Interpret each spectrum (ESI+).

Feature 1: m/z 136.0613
strong (>30%): 119.0346 [C5H3N4+ (NH3 lost)] 110.0346 136.0612 [C5H6N5+ (precursor)]
medium (5-30%): 94.0403 [C4H4N3+ (CH2N2 lost)] 92.0246 [C4H2N3+ (CH4N2 lost)] 82.0405 [C3H4N3+ (C2H2N2 lost)] 109.0508 [C4H5N4+ (HCN lost)] 120.0366
weak (<5%): 91.0557 92.0501 94.0648
Which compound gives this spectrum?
The ion is C5H6N5+. Class: Imidazopyrimidines. Confidence 1.00. Elutes at 20 s.

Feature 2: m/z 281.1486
strong (>30%): 136.0751 [C8H10NO+ (C6H11NO3 lost)]
medium (5-30%): 119.0487 [C8H7O+ (C6H14N2O3 lost)] 164.9833 72.0828 91.0539 [C7H7+ (C7H14N2O4 lost)] 137.0799 147.0455 165.0551 [C9H9O3+ (C5H12N2O lost)] 132.0814 [C9H10N+ (C5H11NO4 lost)] 234.1136 167.0201 131.0033 149.0109 179.0495 202.0501 220.0616 87.0333 123.0439 [C7H7O2+ (C7H14N2O2 lost)] 116.0707 [C5H10NO2+ (C9H11NO2 lost)] 207.0535 177.0016 195.0182
Identity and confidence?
Likely formula C14H20N2O4 ([M+H]+, ion C14H21N2O4+). Class: Carboxylic acids and derivatives. Confidence 0.90. Elutes at 37 s.
Structure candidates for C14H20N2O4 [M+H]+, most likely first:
CCCC(N)C(=O)NC(Cc1ccc(O)cc1)C(=O)O, p=11%
Tyrosyl-Valine, CC(C)C(NC(=O)C(N)Cc1ccc(O)cc1)C(=O)O, p=5%
CCC(CN)C(=O)NC(Cc1ccc(O)cc1)C(=O)O, p=3%
something else, p=81%

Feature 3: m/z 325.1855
strong (>30%): 109.1015 [C8H13+] 145.1216 [C8H17O2+ (C6H12O6 lost)] 127.1118 [C8H15O+ (C6H14O7 lost)]
medium (5-30%): 163.1322 [C8H19O3+ (C6H10O5 lost)] 166.0489 148.0404 71.0492 [C4H7O+] 164.9836 110.1039 67.0548 [C5H7+] 141.0538 [C7H9O3+ (C7H20O5 lost)] 206.0318 128.1164 83.0864 149.0099 129.0552 [C6H9O3+ (C8H20O5 lost)] 167.0184 [C4H7O7+ (C10H22O lost)] 237.0312 98.9753 165.0467 188.0206
weak (<5%): 146.1237
Best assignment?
Likely formula C14H28O8 ([M+H]+, ion C14H29O8+). Class: Fatty Acyls. Confidence 0.97. Elutes at 49 s.

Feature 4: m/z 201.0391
strong (>30%): 155.0332 [C7H7O4+ (CH2O2 lost)]
medium (5-30%): 127.0386 [C6H7O3+ (C2H2O3 lost)] 93.0208 156.0352 131.0015 149.0106 167.0221
weak (<5%): 147.0013 87.0071 [C3H3O3+ (C5H6O3 lost)] 112.0289 154.0864 126.0918 82.0667 109.0265 121.0641 115.0238 84.0165 157.0326
What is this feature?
Likely formula C8H8O6 ([M+H]+, ion C8H9O6+). Confidence 0.95. Elutes at 58 s.
Structure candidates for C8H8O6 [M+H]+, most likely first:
Cc1cc(=O)c(O)c(C(O)C(=O)O)o1 (in silico), p=7%
something else, p=93%

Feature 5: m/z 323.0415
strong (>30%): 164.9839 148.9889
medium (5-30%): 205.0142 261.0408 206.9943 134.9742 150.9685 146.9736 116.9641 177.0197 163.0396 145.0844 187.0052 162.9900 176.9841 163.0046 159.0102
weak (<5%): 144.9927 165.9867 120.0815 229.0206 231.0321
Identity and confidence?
No annotation. Elutes at 77 s.

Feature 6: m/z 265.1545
strong (>30%): 120.0809 [C8H10N+ (C6H11NO3 lost)]
medium (5-30%): 149.0121 131.0001 103.0539 [C8H7+ (C6H14N2O3 lost)] 121.0837 167.0238 105.0396
weak (<5%): 133.0322 79.0549 [C6H7+ (C8H14N2O3 lost)] 97.0288 [C5H5O2+ (C9H16N2O lost)] 147.0315 107.0847 [C8H11+ (C6H10N2O3 lost)] 84.9615 107.0477 153.0219 86.0957 165.0390
What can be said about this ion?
Likely formula C14H20N2O3 ([M+H]+, ion C14H21N2O3+). Class: Carboxylic acids and derivatives. Confidence 0.96. Elutes at 96 s.

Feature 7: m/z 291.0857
strong (>30%): 139.0384 [C7H7O3+ (C8H8O3 lost)] 123.0441 [C7H7O2+ (C8H8O4 lost)]
medium (5-30%): 161.0586 [C10H9O2+ (C5H6O4 lost)] 147.0446 [C9H7O2+ (C6H8O4 lost)] 207.0658 [C11H11O4+ (C4H4O2 lost)] 164.9828 179.0691 [C10H11O3+ (C5H4O3 lost)] 165.0545 [C9H9O3+ (C6H6O3 lost)] 119.0492 [C8H7O+ (C7H8O5 lost)] 140.0402 175.0041 134.9739 133.0656 [C9H9O+ (C6H6O5 lost)]
weak (<5%): 124.0461 189.0506 163.0409 95.0515 116.9643 177.0561 127.0386 [C6H7O3+ (C9H8O3 lost)] 111.0451 143.0497
Annotation?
Tentative composition C15H15O6+. Another ion of the same compound would help confirm this. Confidence 0.58. Elutes at 99 s.

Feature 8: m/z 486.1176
strong (>30%): 145.0601 [C5H9N2O3+] 195.0106 [C9H7O3S+]
medium (5-30%): 163.0386 [C9H7O3+] 199.0699 411.0853 [C17H19N2O8S+ (C2H5NO2 lost)] 130.0506 [C5H8NO3+] 264.0327 [C12H10NO4S+] 211.0701 [C9H11N2O4+] 179.0148 [C7H5N3OS+•] 149.0049 194.0256 164.9812 255.0838 [C16H15OS+] 219.0098 207.0099 329.0536 [C10H17O10S+ (C9H7N3 lost)] 273.0350 [C9H9N2O8+] 236.0346 146.0598 [C9H8NO+] 147.0431 [C9H7O2+] 287.0160 196.0175 [C7H6N3O2S+]
Identity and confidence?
Likely formula C19H23N3O10S ([M+H]+, ion C19H24N3O10S+). Class: Carboxylic acids and derivatives. Confidence 0.95. Elutes at 119 s.
Structure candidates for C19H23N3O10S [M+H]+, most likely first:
NC(CCC(=O)NC(CSC(=Cc1ccc(O)c(O)c1)C(=O)O)C(=O)NCC(=O)O)C(=O)O, p=30%
NC(CCC(=O)NC(CSc1c(C=CC(=O)O)ccc(O)c1O)C(=O)NCC(=O)O)C(=O)O, p=18%
something else, p=52%

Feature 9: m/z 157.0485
strong (>30%): 142.0256 [C6H6O4+•] 157.0492 [C7H9O4+ (precursor)]
medium (5-30%): 93.0207 131.0005 143.0296 86.0967 113.0219 114.0298 96.0204 68.0272 112.0277 84.0162 85.0285 [C4H5O2+ (C3H4O2 lost)]
weak (<5%): 149.0101 141.0173 [C6H5O4+ (CH4 lost)] 95.0159 97.0254 119.0008
What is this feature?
Likely formula C7H8O4 ([M+H]+, ion C7H9O4+). Class: Pyrans. Confidence 0.99. Elutes at 133 s.
Structure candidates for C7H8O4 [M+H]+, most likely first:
2,3-dimethoxypyran-4-one, COc1occc(=O)c1OC, p=17%
5-hydroxy-3-methoxy-2-methylpyran-4-one, COc1c(C)occ(O)c1=O (in silico), p=4%
something else, p=79%

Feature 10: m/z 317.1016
strong (>30%): 165.0541 [C9H9O3+ (C8H8O3 lost)] 123.0438 [C7H7O2+ (C10H10O4 lost)]
medium (5-30%): 102.0917 147.0428 173.1283 166.0573 207.0648 [C11H11O4+ (C6H6O2 lost)] 149.0574 153.0549 [C8H9O3+ (C9H8O3 lost)] 119.0482 [C8H7O+ (C9H10O5 lost)] 86.0982 317.1003 [C17H17O6+ (precursor)] 123.1164 161.0609 72.0819
weak (<5%): 149.0113 143.0533 159.1141 189.0525 81.0706
Annotation?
Likely formula C17H16O6 ([M+H]+, ion C17H17O6+). Confidence 0.95. Elutes at 145 s.

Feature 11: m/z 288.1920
strong (>30%): 129.1013 [C6H13N2O+ (C7H13NO3 lost)]
medium (5-30%): 72.0815 [C4H10N+] 86.0959 [C5H12N+] 147.0433 [C9H7O2+ (C4H19N3O2 lost)] 149.0113 73.0861 158.0840 154.0846 176.9818 177.0535 143.1166
weak (<5%): 84.0456 130.1065 132.1017 [C6H14NO2+ (C7H12N2O2 lost)] 149.0606
Best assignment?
Likely formula C13H25N3O4 ([M+H]+, ion C13H26N3O4+). Class: Carboxylic acids and derivatives. Confidence 0.95. Elutes at 146 s.
Structure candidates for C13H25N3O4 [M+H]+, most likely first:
Gly-Val-Leu, CC(C)CC(NC(=O)C(NC(=O)CN)C(C)C)C(=O)O, p=32%
Gly-Val-Ile, CCC(C)C(NC(=O)C(NC(=O)CN)C(C)C)C(=O)O, p=7%
something else, p=61%

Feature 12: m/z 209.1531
strong (>30%): 95.0857 [C7H11+ (C6H10O2 lost)] 149.0956 [C10H13O+ (C3H8O lost)] 119.0857 [C9H11+ (C4H10O2 lost)] 105.0706 [C8H9+ (C5H12O2 lost)]
medium (5-30%): 123.0807 [C8H11O+ (C5H10O lost)] 165.1283 121.0991 150.0995 93.0689 [C7H9+ (C6H12O2 lost)] 91.0537 [C7H7+ (C6H14O2 lost)] 121.0648 [C8H9O+ (C5H12O lost)] 107.0834 156.0941 96.0894 161.1316 [C12H17+ (CH4O2 lost)] 103.0549 [C8H7+ (C5H14O2 lost)] 67.0559 131.0852 [C10H11+ (C3H10O2 lost)] 147.1166 [C11H15+ (C2H6O2 lost)] 147.0791 105.0466 79.0547 [C6H7+ (C7H14O2 lost)]
What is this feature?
The ion is C13H21O2+. Confidence 1.00. Elutes at 169 s.

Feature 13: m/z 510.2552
strong (>30%): 228.0970 [C9H14N3O4+] 171.0754 [C7H11N2O3+] 246.1084 [C9H16N3O5+] 129.1017 [C6H13N2O+]
medium (5-30%): 161.0917 [C6H13N2O3+] 166.0857 [C9H12NO2+] 317.1814 [C13H25N4O5+ (C10H11NO3 lost)] 120.0799 [C8H10N+] 116.0694 189.0856 345.1753 [C14H25N4O6+ (C9H11NO2 lost)] 157.0960 [C7H13N2O2+] 299.1714 [C13H23N4O4+] 229.1011 143.0816 [C6H11N2O2+] 265.1547 [C14H21N2O3+] 321.0377 323.0511 [C13H11N2O8+ (C10H25N3 lost)] 72.0818 172.0789
weak (<5%): 230.1473 295.0587
Identity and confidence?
Likely formula C23H35N5O8 ([M+H]+, ion C23H36N5O8+). Class: Polypeptides. Confidence 0.94. Elutes at 175 s.
Structure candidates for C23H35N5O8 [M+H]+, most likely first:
CC(C)C(NC(=O)CNC(=O)C(NC(=O)C(N)CO)C(C)O)C(=O)NC(Cc1ccccc1)C(=O)O (in silico), p=15%
something else, p=85%

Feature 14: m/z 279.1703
strong (>30%): 120.0808 [C8H10N+ (C7H13NO3 lost)]
medium (5-30%): 202.1057 86.0960 [C5H12N+ (C10H11NO3 lost)] 145.0486 98.9750 123.1151 158.9959 121.0860 103.0544 [C8H7+ (C7H16N2O3 lost)] 149.0094 177.0081
weak (<5%): 93.0703 [C7H9+ (C8H14N2O3 lost)] 170.9929 189.0043 105.0695 119.0833 207.0172 249.0301 110.9730 123.0809 159.0618 116.9859
What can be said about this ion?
Likely formula C15H22N2O3 ([M+H]+, ion C15H23N2O3+). Class: Carboxylic acids and derivatives. Confidence 0.91. Elutes at 181 s.

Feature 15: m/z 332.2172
strong (>30%): 173.1286 [C8H17N2O2+ (C7H13NO3 lost)] 86.0968 [C5H12N+] 158.0964 [C11H12N+ (C4H18N2O5 lost)]
medium (5-30%): 132.1014 [C6H14NO2+] 219.1332 [C9H19N2O4+ (C6H11NO lost)] 168.0802 [C12H10N+ (C3H20N2O5 lost)] 170.0971 [C12H12N+ (C3H18N2O5 lost)] 127.0861 [C6H11N2O+] 144.0797 [C10H10N+ (C5H20N2O5 lost)] 185.1091 159.0968 201.1208 174.1330 128.1059 [C7H14NO+] 99.0910 [C5H11N2+] 143.0732 156.0797 [C11H10N+ (C4H20N2O5 lost)]
weak (<5%): 164.9865 169.0810 136.0730 110.0695 116.9855
Which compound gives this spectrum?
The ion is C15H30N3O5+. Confidence 0.99. Elutes at 183 s.

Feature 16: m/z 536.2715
strong (>30%): 276.1341 [C14H18N3O3+] 191.1174 [C11H15N2O+] 143.1174 [C7H15N2O+] 219.1120 [C12H15N2O2+] 120.0805 [C8H10N+] 148.0598 [C5H10NO4+] 209.1532 [C13H21O2+]
medium (5-30%): 171.1115 361.2239 [C19H29N4O3+ (C6H9NO5 lost)] 191.1425 [C13H19O+] 86.0958 [C5H12N+] 277.1356 147.1176 261.1427 227.1640 [C13H23O3+] 153.0903 [C9H13O2+] 220.1152 85.0289 [C4H5O2+] 192.1198 133.1006 [C10H13+] 443.1215 318.1734
What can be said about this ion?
Likely formula C25H37N5O8 ([M+H]+, ion C25H38N5O8+). Class: Polypeptides. Confidence 0.99. Elutes at 191 s.
Structure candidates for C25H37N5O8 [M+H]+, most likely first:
CC(C)CC(NC(=O)CNC(=O)C(Cc1ccccc1)NC(=O)C(C)N)C(=O)NC(CCC(=O)O)C(=O)O (in silico), p=6%
CCC(C)C(NC(=O)CNC(=O)C(Cc1ccccc1)NC(=O)C(C)N)C(=O)NC(CCC(=O)O)C(=O)O (in silico), p=5%
something else, p=89%

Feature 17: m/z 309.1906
strong (>30%): 111.1171 [C8H15+ (C6H14O7 lost)] 129.1273 [C8H17O+ (C6H12O6 lost)] 69.0711 85.0284 [C4H5O2+]
medium (5-30%): 149.0127 131.0014 167.0233 127.0388 [C6H7O3+ (C8H22O4 lost)] 97.0291 [C5H5O2+] 145.0496 [C6H9O4+ (C8H20O3 lost)] 112.1187 109.0276 [C6H5O2+] 120.0802 158.9958 237.0280
weak (<5%): 83.0854 [C6H11+] 147.1370 [C8H19O2+ (C6H10O5 lost)] 177.0057 239.0405 69.0295 183.0777 115.0391
Identity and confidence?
Likely formula C14H28O7 ([M+H]+, ion C14H29O7+). Class: Fatty Acyls. Confidence 0.98. Elutes at 194 s.

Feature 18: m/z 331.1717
strong (>30%): 331.1729 [C14H28NaO7+ (precursor)] 167.1064 [C10H15O2+ (C4H13NaO5 lost)]
medium (5-30%): 121.1010 [C9H13+] 105.0006 149.0952 [C10H13O+ (C4H15NaO6 lost)] 121.0654 [C8H9O+] 177.0072 123.1169 [C9H15+]
weak (<5%): 168.1096 86.9900 98.9754 158.9948 139.1108 [C9H15O+ (C5H13NaO6 lost)] 145.0493 [C6H9O4+ (C8H19NaO3 lost)] 150.0999 151.1113 [C10H15O+ (C4H13NaO6 lost)] 93.0700 [C7H9+] 163.0429 183.0783 81.0707 [C6H9+] 174.0724 145.0321
What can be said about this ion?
Likely formula C14H28O7 ([M+Na]+, ion C14H28NaO7+). Class: Fatty Acyls. Another ion of the same compound would help confirm this. Confidence 0.91. Elutes at 197 s.

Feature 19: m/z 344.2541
strong (>30%): 86.0969 [C5H12N+] 185.1649 [C10H21N2O+ (C7H13NO3 lost)]
medium (5-30%): 72.0824 193.0618 231.1699 [C11H23N2O3+ (C6H11NO lost)] 137.0956 [C9H13O+] 132.1012 [C6H14NO2+] 202.1059 213.1580 186.1666 165.0888 145.0484 [C6H9O4+ (C11H25N3 lost)] 123.1169 [C9H15+] 109.0997
weak (<5%): 87.1012 195.0572 250.0755 107.0863 107.0507 120.0792 219.0187 151.0399
What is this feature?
Likely formula C17H33N3O4 ([M+H]+, ion C17H34N3O4+). Class: Polypeptides. Confidence 0.98. Elutes at 198 s.

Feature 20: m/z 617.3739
strong (>30%): 129.1272 [C8H17O+] 111.1167 [C8H15+]
medium (5-30%): 147.1378 [C8H19O2+] 540.0045 69.0713 130.1304 558.0168 477.9892 112.1200
weak (<5%): 331.1727 475.9938 393.9707 145.0489 415.9724 455.9883 413.9760 312.1063 127.0399 148.1411
Best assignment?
The ion is C28H57O14+. Class: Fatty Acyls. Confidence 0.95. Elutes at 198 s.
Structure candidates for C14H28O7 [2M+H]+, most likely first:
CC(O)CCCC(C)(C)OC1OC(CO)C(O)C(O)C1O (in silico), p=12%
CC(O)CCCCC(C)OC1OC(CO)C(O)C(O)C1O (in silico), p=3%
CC(CCCC(C)(C)O)OC1OC(CO)C(O)C(O)C1O (in silico), p=3%
something else, p=82%

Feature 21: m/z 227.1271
strong (>30%): 107.0859 [C8H11+ (C4H8O4 lost)] 93.0700 [C7H9+ (C5H10O4 lost)] 169.0847 [C9H13O3+ (C3H6O lost)] 95.0852 [C7H11+ (C5H8O4 lost)] 163.1110 [C11H15O+ (CH2O2 + H2O lost)] 105.0702 [C8H9+ (C4H10O4 lost)] 151.0755 [C9H11O2+ (C3H8O2 lost)] 145.1004 [C11H13+ (CH6O4 lost)] 79.0554 121.1012 [C9H13+ (C3H6O4 lost)] 123.0804 [C8H11O+ (C4H8O3 lost)] 121.0635 91.0548 [C7H7+ (C5H12O4 lost)] 109.0639 [C7H9O+ (C5H10O3 lost)] 135.1169 [C10H15+ (C2H4O4 lost)]
medium (5-30%): 97.0644 [C6H9O+ (C6H10O3 lost)] 95.0489 [C6H7O+ (C6H12O3 lost)] 85.0652 [C5H9O+ (C7H10O3 lost)] 149.0957 [C10H13O+ (C2H6O3 lost)] 81.0699 [C6H9+ (C6H10O4 lost)] 130.0779 [C10H10+•] 119.0857 [C9H11+ (C3H8O4 lost)]
Identity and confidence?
The ion is C12H19O4+. Confidence 1.00. Elutes at 201 s.

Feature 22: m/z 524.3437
strong (>30%): 169.1330 [C9H17N2O+] 197.1287 [C10H17N2O2+]
medium (5-30%): 312.1917 [C15H26N3O4+] 185.1644 [C10H21N2O+] 213.1599 [C11H21N2O2+] 116.0711 [C5H10NO2+] 310.2135 [C18H30O4+•] 170.1357 198.1301 70.0663 335.0943 311.2182 [C13H31N2O6+] 215.1381 [C10H19N2O3+] 177.1635 [C13H21+] 133.0999 211.1431 [C11H19N2O2+] 86.0958 [C5H12N+]
weak (<5%): 72.0807 [C4H10N+] 313.1952 409.2825 137.0952 280.1115
Best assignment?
Likely formula C26H45N5O6 ([M+H]+, ion C26H46N5O6+). Class: Polypeptides. Confidence 0.97. Elutes at 203 s.
Structure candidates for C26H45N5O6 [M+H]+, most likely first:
CC(C)CC(NC(=O)C(N)C(C)C)C(=O)N1CCCC1C(=O)NC(C(=O)N1CCCC1C(=O)O)C(C)C, p=45%
CCC(C)C(NC(=O)C(N)C(C)C)C(=O)N1CCCC1C(=O)NC(C(=O)N1CCCC1C(=O)O)C(C)C (in silico), p=5%
something else, p=50%

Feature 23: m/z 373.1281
strong (>30%): 137.0590 [C8H9O2+] 151.0394 [C8H7O3+] 137.0965 [C9H13O+] 133.1004 [C10H13+]
medium (5-30%): 209.1521 165.1264 135.0807 [C9H11O+] 191.1423 159.0419 177.1633 149.1324 175.0733 121.0994 151.1095 152.0429 103.0541 [C8H7+] 203.0702 [C12H11O3+ (C8H10O4 lost)] 173.1320 [C13H17+ (C7H4O7 lost)] 221.0807 [C12H13O4+ (C8H8O3 lost)] 131.0459 138.0620 191.0690 [C11H11O3+ (C9H10O4 lost)]
What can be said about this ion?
Likely formula C20H20O7 ([M+H]+, ion C20H21O7+). Confidence 0.95. Elutes at 208 s.
Structure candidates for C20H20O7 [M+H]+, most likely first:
COc1cc(C2OC(=O)C3C(c4ccc(O)c(OC)c4)OCC23)ccc1O, p=10%
COc1cc(C2OC(c3ccc(O)c(OC)c3)C3C(=O)OCC23)ccc1O, p=6%
COc1cc(CC2C(=O)OCC2C(=O)c2ccc(O)c(OC)c2)ccc1O, p=6%
something else, p=78%

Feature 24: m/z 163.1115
strong (>30%): 147.0807 [C10H11O+ (CH4 lost)] 163.1112 [C11H15O+ (precursor)] 148.0876 [C10H12O+•] 133.0642 [C9H9O+ (C2H6 lost)]
medium (5-30%): 135.0795 [C9H11O+ (C2H4 lost)] 105.0703 [C8H9+ (C3H6O lost)] 115.0545 [C9H7+ (C2H8O lost)] 79.0564 103.0538 [C8H7+ (C3H8O lost)] 149.0907 105.0431 91.0537 [C7H7+ (C4H8O lost)] 107.0490 [C7H7O+ (C4H8 lost)] 117.0701 [C9H9+ (C2H6O lost)]
weak (<5%): 95.0490 [C6H7O+ (C5H8 lost)] 136.0838 147.0533
What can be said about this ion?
The ion is C11H15O+. Confidence 0.97. Elutes at 216 s.

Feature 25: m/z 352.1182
strong (>30%): 246.0904 [C17H12NO+ (C3H6O4 lost)] 264.1017 [C17H14NO2+ (C3H4O3 lost)]
medium (5-30%): 247.0925 306.1122 [C19H16NO3+ (CH2O2 lost)] 274.0846 [C18H12NO2+ (C2H6O3 lost)] 265.1057 292.0991
weak (<5%): 218.0948 249.0764 121.0291 248.0931 236.1044 352.1198 [C20H18NO5+ (precursor)] 307.1177 221.0834
Identity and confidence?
Likely formula C20H17NO5 ([M+H]+, ion C20H18NO5+). Confidence 0.90. Elutes at 217 s.

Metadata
Sample origin: Malus domestica
Instrument: maXis
Preparation in this study: Methanol-water or ethanol-water extraction with internal standards (sulfa drugs); C18 reversed-phase UHPLC, Bruker maXis Impact QTOF, positive electrospray, LC-MS/MS.
This injection: strain: Ribston Pippin; extract: methanol-water (4:1); method: maXis Impact, C18, positive; material: apple cider
Accession: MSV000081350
